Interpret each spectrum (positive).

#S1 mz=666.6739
95.0851 43 C7H11+
97.1008 31
109.1007 34
264.2679 71 C18H34N+
265.2523 34
266.2837 711 C18H36N+
267.2676 43 C18H35O+
282.2787 124 C18H36NO+
284.2943 999 C18H38NO+
300.2891 92 C18H38NO2+
302.3047 345 C18H40NO2+
312.3254 26
354.3724 30
382.4041 159 C25H52NO+
384.3258 35
385.3286 41
630.6565 80
648.6663 445
Interpretation: C43H88NO3+; most likely C43H87NO3 as [M+H]+. No structure assigned. Likely class: Sphingolipids. Eluted at 1544 s.

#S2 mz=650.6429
264.2572 69
282.2817 389
300.2901 999 C18H38NO2+
310.2591 10
328.3300 12
368.4031 68
604.6463 18
614.7656 25
622.0336 18
622.8686 31
631.8010 24
632.7472 483
633.7692 40
Interpretation: Composition C42H84NO3+; not identified further. Eluted at 1555 s.

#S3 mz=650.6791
95.0850 24
97.1007 15
109.1008 22
123.1165 15
130.0861 12
267.2677 57 C18H35O+
282.2782 14
295.2989 911 C20H39O+
300.2889 24
323.3302 999 C22H43O+
328.3563 36
351.3613 84 C24H47O+
356.3880 37
650.6858 119 C43H88NO2+ precursor
Interpretation: Best ion formula, uncertain: C43H88NO2+. Eluted at 1569 s.

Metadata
Source given for the study: soil microbial community
Acquired on: LTQ Orbitrap Velos Pro
Preparation in this study: Soil extracted with MPLEx (chloroform/methanol/water); lipid layer analysed by reversed-phase LC-MS/MS (CSH C18, 34 min gradient) on an LTQ Orbitrap Velos Pro, positive mode, HCD and CID.
Time: 180 min after wet-up
Material: arid grassland soil
Treatment: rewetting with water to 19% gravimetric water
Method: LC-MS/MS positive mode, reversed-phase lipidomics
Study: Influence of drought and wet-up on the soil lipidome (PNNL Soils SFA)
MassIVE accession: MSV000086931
